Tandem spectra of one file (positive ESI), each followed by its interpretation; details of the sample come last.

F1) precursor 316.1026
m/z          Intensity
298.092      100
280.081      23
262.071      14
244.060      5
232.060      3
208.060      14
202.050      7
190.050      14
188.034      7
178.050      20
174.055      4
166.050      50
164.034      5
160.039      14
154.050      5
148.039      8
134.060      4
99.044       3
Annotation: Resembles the [M+H]+ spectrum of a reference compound (O=C(O)c1ccc(O)c(NCC(O)C(O)C(O)CO)c1, m/z 288.1078); the precursor differs by +CO. Formula C13H17NO8, [M+H]+. The scaffold is a hypothesis. Eluted at 0.4 min.
Annotated peaks: 298.092: C13H16NO7+; 280.081: C13H14NO6+; 262.071: C13H12NO5+; 244.060: C13H10NO4+; 232.060: C12H10NO4+; 208.060: C10H10NO4+; 202.050: C11H8NO3+; 190.050: C10H8NO3+; 178.050: C9H8NO3+; 174.055: C10H8NO2+; 166.050: C8H8NO3+; 164.034: C8H6NO3+; 154.050: C7H8NO3+; 148.039: C8H6NO2+; 99.044: C5H7O2+

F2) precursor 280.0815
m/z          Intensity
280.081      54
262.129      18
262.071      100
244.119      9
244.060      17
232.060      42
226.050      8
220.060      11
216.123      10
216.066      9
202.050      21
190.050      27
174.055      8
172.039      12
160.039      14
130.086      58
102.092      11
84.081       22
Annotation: The ion is C13H14NO6+. (p = 1.00). Eluted at 0.4 min.
Annotated peaks: 280.081: C13H14NO6+ (precursor); 262.071: C13H12NO5+; 244.060: C13H10NO4+; 232.060: C12H10NO4+; 226.050: C13H8NO3+; 220.060: C11H10NO4+; 216.066: C12H10NO3+; 202.050: C11H8NO3+; 190.050: C10H8NO3+; 174.055: C10H8NO2+; 172.039: C10H6NO2+; 160.039: C9H6NO2+; 84.081: C5H10N+

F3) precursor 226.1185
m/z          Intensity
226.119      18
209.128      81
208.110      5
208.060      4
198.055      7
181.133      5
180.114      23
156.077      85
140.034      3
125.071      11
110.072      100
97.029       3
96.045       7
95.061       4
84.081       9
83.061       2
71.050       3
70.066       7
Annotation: Likely formula C10H15N3O3 ([M+H]+, ion C10H16N3O3+). (p = 0.98). Eluted at 0.4 min.
Annotated peaks: 226.119: C10H16N3O3+ (precursor); 180.114: C9H14N3O+; 156.077: C6H10N3O2+; 125.071: C6H9N2O+; 110.072: C5H8N3+; 96.045: C5H6NO+; 95.061: C5H7N2+; 84.081: C5H10N+; 70.066: C4H8N+

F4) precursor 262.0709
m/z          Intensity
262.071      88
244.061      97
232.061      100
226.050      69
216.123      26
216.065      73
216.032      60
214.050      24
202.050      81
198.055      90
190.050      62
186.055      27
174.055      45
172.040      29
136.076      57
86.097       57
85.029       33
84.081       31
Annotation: The ion is C13H12NO5+. (p = 0.99). Eluted at 0.4 min.
Annotated peaks: 262.071: C13H12NO5+ (precursor); 244.061: C13H10NO4+; 232.061: C12H10NO4+; 226.050: C13H8NO3+; 216.065: C12H10NO3+; 214.050: C12H8NO3+; 202.050: C11H8NO3+; 198.055: C12H8NO2+; 190.050: C10H8NO3+; 186.055: C11H8NO2+; 174.055: C10H8NO2+; 172.040: C10H6NO2+; 85.029: C4H5O2+

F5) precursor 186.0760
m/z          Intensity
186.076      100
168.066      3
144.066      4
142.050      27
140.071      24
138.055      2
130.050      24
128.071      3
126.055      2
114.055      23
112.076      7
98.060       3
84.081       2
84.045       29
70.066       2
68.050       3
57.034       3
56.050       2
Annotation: The ion is C8H12NO4+. (p = 1.00). Eluted at 0.4 min.
Annotated peaks: 186.076: C8H12NO4+ (precursor); 168.066: C8H10NO3+; 144.066: C6H10NO3+; 142.050: C6H8NO3+; 140.071: C7H10NO2+; 138.055: C7H8NO2+; 130.050: C5H8NO3+; 128.071: C6H10NO2+; 126.055: C6H8NO2+; 114.055: C5H8NO2+; 112.076: C6H10NO+; 98.060: C5H8NO+; 84.081: C5H10N+; 84.045: C4H6NO+; 70.066: C4H8N+; 68.050: C4H6N+; 57.034: C3H5O+; 56.050: C3H6N+

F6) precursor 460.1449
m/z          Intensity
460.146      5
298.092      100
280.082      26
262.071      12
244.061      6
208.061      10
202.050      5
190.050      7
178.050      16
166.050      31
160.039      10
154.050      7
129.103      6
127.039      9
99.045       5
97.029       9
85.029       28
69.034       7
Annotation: The ion is C19H26NO12+. (p = 0.99). Eluted at 0.4 min.
Annotated peaks: 460.146: C19H26NO12+ (precursor); 298.092: C13H16NO7+; 280.082: C13H14NO6+; 262.071: C13H12NO5+; 244.061: C13H10NO4+; 208.061: C10H10NO4+; 202.050: C11H8NO3+; 190.050: C10H8NO3+; 178.050: C9H8NO3+; 166.050: C8H8NO3+; 160.039: C9H6NO2+; 154.050: C7H8NO3+; 127.039: C6H7O3+; 99.045: C5H7O2+; 97.029: C5H5O2+; 85.029: C4H5O2+; 69.034: C4H5O+

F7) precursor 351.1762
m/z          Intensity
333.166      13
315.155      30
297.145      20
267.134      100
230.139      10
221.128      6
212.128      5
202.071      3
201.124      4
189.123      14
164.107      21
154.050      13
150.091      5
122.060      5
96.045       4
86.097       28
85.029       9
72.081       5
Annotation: Likely formula C14H26N2O8 ([M+H]+, ion C14H27N2O8+). (p = 0.99). Eluted at 0.4 min.
Chance of each structure for C14H26N2O8 [M+H]+: CC(C)CC(NCC(=O)C(O)C(O)C(O)CO)C(=O)NCC(=O)O (in silico) (0.10); CC(C)CC(NC(C=O)C(O)C(O)C(O)CO)C(=O)NCC(=O)O (in silico) (0.03); other (0.87)
Annotated peaks: 333.166: C14H25N2O7+; 315.155: C14H23N2O6+; 297.145: C14H21N2O5+; 267.134: C13H19N2O4+; 230.139: C11H20NO4+; 221.128: C12H17N2O2+; 212.128: C11H18NO3+; 189.123: C8H17N2O3+; 164.107: C10H14NO+; 154.050: C7H8NO3+; 150.091: C9H12NO+; 122.060: C7H8NO+; 96.045: C5H6NO+; 86.097: C5H12N+; 85.029: C4H5O2+; 72.081: C4H10N+

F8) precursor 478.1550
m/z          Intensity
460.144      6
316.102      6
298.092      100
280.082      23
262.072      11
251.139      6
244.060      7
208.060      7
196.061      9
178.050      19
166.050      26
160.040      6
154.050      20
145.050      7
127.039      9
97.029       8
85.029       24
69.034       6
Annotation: Likely formula C19H27NO13 ([M+H]+, ion C19H28NO13+). (p = 0.99). Eluted at 0.4 min.
Chance of each structure for C19H27NO13 [M+H]+: O=C(O)c1ccc(O)c(NC2OC(CO)C(OC3OC(CO)C(O)C(O)C3O)C(O)C2O)c1 (in silico) (0.07); O=C(O)c1cc(NC2OC(CO)C(OC3OC(CO)C(O)C(O)C3O)C(O)C2O)ccc1O (in silico) (0.05); other (0.88)
Annotated peaks: 298.092: C13H16NO7+; 280.082: C13H14NO6+; 262.072: C13H12NO5+; 244.060: C13H10NO4+; 208.060: C10H10NO4+; 196.061: C9H10NO4+; 178.050: C9H8NO3+; 166.050: C8H8NO3+; 160.040: C9H6NO2+; 154.050: C7H8NO3+; 145.050: C6H9O4+; 127.039: C6H7O3+; 97.029: C5H5O2+; 85.029: C4H5O2+; 69.034: C4H5O+

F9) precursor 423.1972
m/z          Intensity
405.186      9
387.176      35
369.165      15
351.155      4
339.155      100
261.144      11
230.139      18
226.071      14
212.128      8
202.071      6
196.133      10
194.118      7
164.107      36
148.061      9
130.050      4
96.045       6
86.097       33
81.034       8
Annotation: Likely formula C17H30N2O10 ([M+H]+, ion C17H31N2O10+). (p = 0.95). Eluted at 0.4 min.
Chance of each structure for C17H30N2O10 [M+H]+: N-Fructosyl isoleucylglutamate, CCC(C)C(NCC1(O)OCC(O)C(O)C1O)C(=O)NC(CCC(=O)O)C(=O)O (0.14); CC(C)CC(NCC(=O)C(O)C(O)C(O)CO)C(=O)NC(CCC(=O)O)C(=O)O (in silico) (0.10); other (0.76)
Annotated peaks: 387.176: C17H27N2O8+; 369.165: C17H25N2O7+; 351.155: C17H23N2O6+; 339.155: C16H23N2O6+; 261.144: C11H21N2O5+; 230.139: C11H20NO4+; 226.071: C10H12NO5+; 212.128: C11H18NO3+; 202.071: C8H12NO5+; 196.133: C11H18NO2+; 194.118: C11H16NO2+; 164.107: C10H14NO+; 148.061: C5H10NO4+; 130.050: C5H8NO3+; 96.045: C5H6NO+; 86.097: C5H12N+; 81.034: C5H5O+

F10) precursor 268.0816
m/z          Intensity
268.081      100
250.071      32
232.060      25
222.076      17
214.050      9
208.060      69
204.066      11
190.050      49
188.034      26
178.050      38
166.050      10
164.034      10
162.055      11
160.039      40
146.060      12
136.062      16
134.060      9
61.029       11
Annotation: The ion is C12H14NO6+. (p = 1.00). Eluted at 0.4 min.
Annotated peaks: 268.081: C12H14NO6+ (precursor); 250.071: C12H12NO5+; 232.060: C12H10NO4+; 222.076: C11H12NO4+; 214.050: C12H8NO3+; 208.060: C10H10NO4+; 204.066: C11H10NO3+; 190.050: C10H8NO3+; 188.034: C10H6NO3+; 178.050: C9H8NO3+; 166.050: C8H8NO3+; 164.034: C8H6NO3+; 162.055: C9H8NO2+; 160.039: C9H6NO2+; 146.060: C9H8NO+; 134.060: C8H8NO+; 61.029: C2H5O2+

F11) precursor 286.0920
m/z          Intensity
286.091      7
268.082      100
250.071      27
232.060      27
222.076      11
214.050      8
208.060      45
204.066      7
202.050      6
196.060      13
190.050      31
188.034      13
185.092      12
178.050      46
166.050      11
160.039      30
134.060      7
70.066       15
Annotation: Likely formula C12H15NO7 ([M+H]+, ion C12H16NO7+). (p = 0.98). Eluted at 0.4 min.
Annotated peaks: 286.091: C12H16NO7+ (precursor); 268.082: C12H14NO6+; 250.071: C12H12NO5+; 232.060: C12H10NO4+; 222.076: C11H12NO4+; 214.050: C12H8NO3+; 208.060: C10H10NO4+; 204.066: C11H10NO3+; 202.050: C11H8NO3+; 196.060: C9H10NO4+; 190.050: C10H8NO3+; 188.034: C10H6NO3+; 178.050: C9H8NO3+; 166.050: C8H8NO3+; 160.039: C9H6NO2+; 134.060: C8H8NO+; 70.066: C4H8N+

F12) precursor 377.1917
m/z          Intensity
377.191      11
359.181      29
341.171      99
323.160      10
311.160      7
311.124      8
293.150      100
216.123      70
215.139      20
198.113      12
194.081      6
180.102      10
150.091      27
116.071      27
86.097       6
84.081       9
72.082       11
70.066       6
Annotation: Likely formula C16H28N2O8 ([M+H]+, ion C16H29N2O8+). Likely class: Carboxylic acids and derivatives. (p = 0.90). Eluted at 0.4 min.
Chance of each structure for C16H28N2O8 [M+H]+: CC(C)C(NCC(=O)C(O)C(O)C(O)CO)C(=O)N1CCCC1C(=O)O (in silico) (0.09); CC(C)C(NCC1(O)OC(CO)C(O)C1O)C(=O)N1CCCC1C(=O)O (in silico) (0.05); other (0.86)
Annotated peaks: 377.191: C16H29N2O8+ (precursor); 359.181: C16H27N2O7+; 341.171: C16H25N2O6+; 323.160: C16H23N2O5+; 311.160: C15H23N2O5+; 311.124: C14H19N2O6+; 293.150: C15H21N2O4+; 216.123: C10H18NO4+; 215.139: C10H19N2O3+; 198.113: C10H16NO3+; 194.081: C10H12NO3+; 180.102: C10H14NO2+; 150.091: C9H12NO+; 116.071: C5H10NO2+; 86.097: C5H12N+; 84.081: C5H10N+; 72.082: C4H10N+; 70.066: C4H8N+

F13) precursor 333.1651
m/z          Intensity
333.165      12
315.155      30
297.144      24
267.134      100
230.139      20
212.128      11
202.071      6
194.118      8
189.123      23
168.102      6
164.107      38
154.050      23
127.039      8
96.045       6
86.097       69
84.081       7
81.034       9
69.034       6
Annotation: The ion is C14H25N2O7+. Likely class: Carboxylic acids and derivatives. (p = 0.99). Eluted at 0.4 min.
Annotated peaks: 333.165: C14H25N2O7+ (precursor); 315.155: C14H23N2O6+; 297.144: C14H21N2O5+; 267.134: C13H19N2O4+; 230.139: C11H20NO4+; 212.128: C11H18NO3+; 202.071: C8H12NO5+; 194.118: C11H16NO2+; 189.123: C8H17N2O3+; 168.102: C9H14NO2+; 164.107: C10H14NO+; 154.050: C7H8NO3+; 127.039: C6H7O3+; 96.045: C5H6NO+; 86.097: C5H12N+; 84.081: C5H10N+; 81.034: C5H5O+; 69.034: C4H5O+

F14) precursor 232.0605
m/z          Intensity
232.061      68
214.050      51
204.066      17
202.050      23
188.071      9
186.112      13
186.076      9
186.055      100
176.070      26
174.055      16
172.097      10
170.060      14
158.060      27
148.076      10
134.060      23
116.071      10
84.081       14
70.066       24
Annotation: The ion is C12H10NO4+. (p = 0.99). Eluted at 0.5 min.
Annotated peaks: 232.061: C12H10NO4+ (precursor); 214.050: C12H8NO3+; 204.066: C11H10NO3+; 202.050: C11H8NO3+; 188.071: C11H10NO2+; 186.055: C11H8NO2+; 176.070: C10H10NO2+; 174.055: C10H8NO2+; 170.060: C11H8NO+; 158.060: C10H8NO+; 148.076: C9H10NO+; 134.060: C8H8NO+

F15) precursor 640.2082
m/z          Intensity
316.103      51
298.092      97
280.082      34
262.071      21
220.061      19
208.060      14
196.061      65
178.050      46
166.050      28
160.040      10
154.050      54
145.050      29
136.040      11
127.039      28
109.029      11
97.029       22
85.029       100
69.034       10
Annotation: The ion is C25H38NO18+. (p = 0.99). Eluted at 0.5 min.
Annotated peaks: 316.103: C13H18NO8+; 298.092: C13H16NO7+; 280.082: C13H14NO6+; 262.071: C13H12NO5+; 220.061: C11H10NO4+; 208.060: C10H10NO4+; 196.061: C9H10NO4+; 178.050: C9H8NO3+; 166.050: C8H8NO3+; 160.040: C9H6NO2+; 154.050: C7H8NO3+; 145.050: C6H9O4+; 136.040: C7H6NO2+; 127.039: C6H7O3+; 109.029: C6H5O2+; 97.029: C5H5O2+; 85.029: C4H5O2+; 69.034: C4H5O+

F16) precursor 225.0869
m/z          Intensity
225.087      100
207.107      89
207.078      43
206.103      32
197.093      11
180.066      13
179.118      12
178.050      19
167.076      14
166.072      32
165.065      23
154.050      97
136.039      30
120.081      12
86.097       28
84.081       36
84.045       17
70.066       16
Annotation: Likely formula C10H12N2O4 ([M+H]+, ion C10H13N2O4+). (p = 0.94). Eluted at 0.5 min.
Chance of each structure for C10H12N2O4 [M+H]+: 5-(3-aminopropanoylamino)-2-hydroxybenzoic acid, NCCC(=O)Nc1ccc(O)c(C(=O)O)c1 (0.42); 3-(3-aminopropanoylamino)-4-hydroxybenzoic acid, NCCC(=O)Nc1cc(C(=O)O)ccc1O (0.10); other (0.48)
Annotated peaks: 225.087: C10H13N2O4+ (precursor); 207.078: C10H11N2O3+; 197.093: C9H13N2O3+; 180.066: C9H10NO3+; 178.050: C9H8NO3+; 154.050: C7H8NO3+; 136.039: C7H6NO2+; 120.081: C8H10N+; 84.081: C5H10N+; 84.045: C4H6NO+; 70.066: C4H8N+

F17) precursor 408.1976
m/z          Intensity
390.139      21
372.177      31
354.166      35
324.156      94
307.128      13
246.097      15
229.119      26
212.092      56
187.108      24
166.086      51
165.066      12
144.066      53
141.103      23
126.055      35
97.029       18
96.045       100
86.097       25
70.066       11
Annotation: Likely formula C16H29N3O9 ([M+H]+, ion C16H30N3O9+). (p = 0.98). Eluted at 0.5 min.
Annotated peaks: 372.177: C16H26N3O7+; 324.156: C15H22N3O5+; 246.097: C10H16NO6+; 229.119: C10H17N2O4+; 212.092: C10H14NO4+; 187.108: C8H15N2O3+; 166.086: C9H12NO2+; 165.066: C8H9N2O2+; 144.066: C6H10NO3+; 141.103: C7H13N2O+; 126.055: C6H8NO2+; 97.029: C5H5O2+; 96.045: C5H6NO+; 86.097: C5H12N+; 70.066: C4H8N+

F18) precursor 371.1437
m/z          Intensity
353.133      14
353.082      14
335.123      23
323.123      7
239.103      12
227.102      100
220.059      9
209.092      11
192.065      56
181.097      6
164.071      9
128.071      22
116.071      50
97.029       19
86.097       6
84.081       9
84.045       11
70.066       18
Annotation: The ion is C16H23N2O8+. Likely class: Carboxylic acids and derivatives. (p = 1.00). Eluted at 0.5 min.
Annotated peaks: 239.103: C11H15N2O4+; 227.102: C10H15N2O4+; 209.092: C10H13N2O3+; 192.065: C10H10NO3+; 181.097: C9H13N2O2+; 164.071: C9H10NO2+; 128.071: C6H10NO2+; 116.071: C5H10NO2+; 97.029: C5H5O2+; 86.097: C5H12N+; 84.081: C5H10N+; 84.045: C4H6NO+; 70.066: C4H8N+

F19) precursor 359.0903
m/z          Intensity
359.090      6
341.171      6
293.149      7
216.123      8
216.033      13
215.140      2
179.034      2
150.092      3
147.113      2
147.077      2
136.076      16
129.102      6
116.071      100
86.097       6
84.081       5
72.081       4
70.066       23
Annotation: Likely formula C14H18N2O7S ([M+H]+, ion C14H19N2O7S+). (p = 0.98). Eluted at 0.5 min.
Chance of each structure for C14H18N2O7S [M+H]+: NC(Cc1ccc(OS(=O)(=O)O)cc1)C(=O)N1CCCC1C(=O)O (in silico) (0.21); other (0.79)
Annotated peaks: 359.090: C14H19N2O7S+ (precursor); 216.033: C8H10NO4S+; 136.076: C8H10NO+; 129.102: C6H13N2O+; 116.071: C5H10NO2+; 86.097: C5H12N+; 84.081: C5H10N+; 70.066: C4H8N+

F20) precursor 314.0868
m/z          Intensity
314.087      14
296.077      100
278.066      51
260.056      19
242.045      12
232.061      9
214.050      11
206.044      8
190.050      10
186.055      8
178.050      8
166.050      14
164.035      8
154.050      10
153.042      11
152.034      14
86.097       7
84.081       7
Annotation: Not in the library, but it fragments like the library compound (O=C(O)c1ccc(O)c(NCC(O)C(O)C(O)C(O)C(=O)O)c1) offset by -18.0106 = -H2O. Ion formula C13H16NO8+. The formula is firmer than the structure. Eluted at 0.5 min.
Annotated peaks: 314.087: C13H16NO8+ (precursor); 296.077: C13H14NO7+; 278.066: C13H12NO6+; 260.056: C13H10NO5+; 242.045: C13H8NO4+; 232.061: C12H10NO4+; 214.050: C12H8NO3+; 206.044: C10H8NO4+; 190.050: C10H8NO3+; 186.055: C11H8NO2+; 178.050: C9H8NO3+; 166.050: C8H8NO3+; 154.050: C7H8NO3+; 153.042: C7H7NO3+•; 152.034: C7H6NO3+

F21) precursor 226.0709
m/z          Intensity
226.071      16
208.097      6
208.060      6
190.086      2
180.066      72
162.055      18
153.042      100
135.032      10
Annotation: Likely formula C10H11NO5 ([M+H]+, ion C10H12NO5+). (p = 1.00). Eluted at 0.6 min.
Chance of each structure for C10H11NO5 [M+H]+: CC(Nc1cc(C(=O)O)ccc1O)C(=O)O (0.30); other (0.70)
Annotated peaks: 226.071: C10H12NO5+ (precursor); 208.060: C10H10NO4+; 180.066: C9H10NO3+; 162.055: C9H8NO2+; 153.042: C7H7NO3+•; 135.032: C7H5NO2+•

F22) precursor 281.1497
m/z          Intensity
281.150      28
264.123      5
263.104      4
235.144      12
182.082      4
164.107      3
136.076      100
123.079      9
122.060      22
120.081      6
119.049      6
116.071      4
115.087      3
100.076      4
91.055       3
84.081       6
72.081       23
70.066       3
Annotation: Formula C14H20N2O4, ion [M+H]+. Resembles Tyrosyl-Valine (CC(C)C(NC(=O)C(N)Cc1ccc(O)cc1)C(=O)O) but not peak for peak; possibly an isomer. Eluted at 0.6 min.
Annotated peaks: 281.150: C14H21N2O4+ (precursor); 264.123: C14H18NO4+; 182.082: C9H12NO3+; 136.076: C8H10NO+; 119.049: C8H7O+; 116.071: C5H10NO2+; 91.055: C7H7+; 72.081: C4H10N+; 70.066: C4H8N+

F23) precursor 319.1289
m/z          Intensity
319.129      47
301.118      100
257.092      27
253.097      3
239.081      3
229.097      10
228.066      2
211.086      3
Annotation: Likely formula C16H18N2O5 ([M+H]+, ion C16H19N2O5+). (p = 0.83). Eluted at 0.6 min.
Annotated peaks: 319.129: C16H19N2O5+ (precursor); 301.118: C16H17N2O4+; 257.092: C14H13N2O3+; 229.097: C13H13N2O2+

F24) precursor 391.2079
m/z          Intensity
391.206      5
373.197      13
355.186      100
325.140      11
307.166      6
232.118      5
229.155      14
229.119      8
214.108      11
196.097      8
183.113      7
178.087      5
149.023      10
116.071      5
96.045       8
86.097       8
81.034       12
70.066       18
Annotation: Likely formula C17H30N2O8 ([M+H]+, ion C17H31N2O8+). (p = 0.94). Eluted at 0.6 min.
Chance of each structure for C17H30N2O8 [M+H]+: CC(C)CC(NC(=O)C1CCCN1CC(=O)C(O)C(O)C(O)CO)C(=O)O (in silico) (0.06); CCC(C)C(NC(=O)C1CCCN1CC(=O)C(O)C(O)C(O)CO)C(=O)O (in silico) (0.05); other (0.89)
Annotated peaks: 391.206: C17H31N2O8+ (precursor); 373.197: C17H29N2O7+; 355.186: C17H27N2O6+; 325.140: C15H21N2O6+; 307.166: C16H23N2O4+; 232.118: C10H18NO5+; 229.155: C11H21N2O3+; 229.119: C10H17N2O4+; 214.108: C10H16NO4+; 196.097: C10H14NO3+; 183.113: C9H15N2O2+; 178.087: C10H12NO2+; 149.023: C8H5O3+; 116.071: C5H10NO2+; 96.045: C5H6NO+; 86.097: C5H12N+; 81.034: C5H5O+; 70.066: C4H8N+

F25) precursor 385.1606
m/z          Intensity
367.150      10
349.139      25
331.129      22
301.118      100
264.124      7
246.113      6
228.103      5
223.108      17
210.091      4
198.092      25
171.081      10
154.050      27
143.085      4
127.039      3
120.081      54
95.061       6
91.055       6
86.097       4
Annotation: Likely formula C17H24N2O8 ([M+H]+, ion C17H25N2O8+). Likely class: Carboxylic acids and derivatives. (p = 0.97). Eluted at 0.6 min.
Chance of each structure for C17H24N2O8 [M+H]+: O=C(O)CNC(=O)C(Cc1ccccc1)NCC(=O)C(O)C(O)C(O)CO (in silico) (0.09); O=C(O)CNC(=O)C(Cc1ccccc1)NCC1(O)OC(CO)C(O)C1O (in silico) (0.06); other (0.85)
Annotated peaks: 367.150: C17H23N2O7+; 331.129: C17H19N2O5+; 301.118: C16H17N2O4+; 264.124: C14H18NO4+; 246.113: C14H16NO3+; 228.103: C14H14NO2+; 223.108: C11H15N2O3+; 210.091: C14H12NO+; 198.092: C13H12NO+; 171.081: C12H11O+; 154.050: C7H8NO3+; 120.081: C8H10N+; 95.061: C5H7N2+; 91.055: C7H7+; 86.097: C5H12N+

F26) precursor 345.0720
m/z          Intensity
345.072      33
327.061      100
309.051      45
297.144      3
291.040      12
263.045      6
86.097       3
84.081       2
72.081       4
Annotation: Tentative composition C16H13N2O7+. (p = 0.60). Eluted at 0.6 min.
Annotated peaks: 345.072: C16H13N2O7+ (precursor); 327.061: C16H11N2O6+; 309.051: C16H9N2O5+

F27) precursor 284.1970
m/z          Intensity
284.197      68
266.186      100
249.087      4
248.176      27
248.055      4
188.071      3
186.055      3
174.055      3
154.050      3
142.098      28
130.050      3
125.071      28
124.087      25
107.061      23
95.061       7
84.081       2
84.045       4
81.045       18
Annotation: Likely formula C14H25N3O3 ([M+H]+, ion C14H26N3O3+). (p = 0.98). Eluted at 0.6 min.
Chance of each structure for C14H25N3O3 [M+H]+: CCCCCC(O)CC(=O)NC(CO)Cc1cnc[nH]1 (in silico) (0.07); CCC(O)CCCCC(=O)NC(CO)Cc1cnc[nH]1 (in silico) (0.03); O=C(CCCCCCCO)NC(CO)Cc1cnc[nH]1 (in silico) (0.03); other (0.87)
Annotated peaks: 284.197: C14H26N3O3+ (precursor); 266.186: C14H24N3O2+; 248.176: C14H22N3O+; 142.098: C6H12N3O+; 125.071: C6H9N2O+; 124.087: C6H10N3+; 107.061: C6H7N2+; 95.061: C5H7N2+; 81.045: C4H5N2+

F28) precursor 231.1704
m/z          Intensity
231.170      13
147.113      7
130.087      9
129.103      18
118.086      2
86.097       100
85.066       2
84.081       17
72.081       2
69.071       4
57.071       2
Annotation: Likely formula C11H22N2O3 ([M+H]+, ion C11H23N2O3+). (p = 1.00). Eluted at 0.6 min.
Annotated peaks: 231.170: C11H23N2O3+ (precursor); 147.113: C6H15N2O2+; 130.087: C6H12NO2+; 129.103: C6H13N2O+; 86.097: C5H12N+; 84.081: C5H10N+; 69.071: C5H9+

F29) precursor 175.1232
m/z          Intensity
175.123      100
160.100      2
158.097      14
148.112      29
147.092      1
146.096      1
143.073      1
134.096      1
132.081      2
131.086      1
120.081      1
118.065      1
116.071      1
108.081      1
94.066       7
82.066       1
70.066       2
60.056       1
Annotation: The ion is C11H15N2+. Possibly formed in the source. (p = 0.97). Eluted at 0.6 min.
Annotated peaks: 175.123: C11H15N2+ (precursor); 158.097: C11H12N+; 148.112: C10H14N+; 146.096: C10H12N+; 134.096: C9H12N+; 132.081: C9H10N+; 120.081: C8H10N+; 94.066: C6H8N+; 70.066: C4H8N+

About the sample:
Sample origin: Homo sapiens
MS platform: Q Exactive
Study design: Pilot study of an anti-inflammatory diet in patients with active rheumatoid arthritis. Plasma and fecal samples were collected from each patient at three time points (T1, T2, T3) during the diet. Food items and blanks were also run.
This injection: time: visit T1; clinical group: rheumatoid arthritis; material: feces; treatment: anti-inflammatory diet; extract: methanol-water (1:1); method: C18 reverse phase, ESI positive, Q Exactive
Project: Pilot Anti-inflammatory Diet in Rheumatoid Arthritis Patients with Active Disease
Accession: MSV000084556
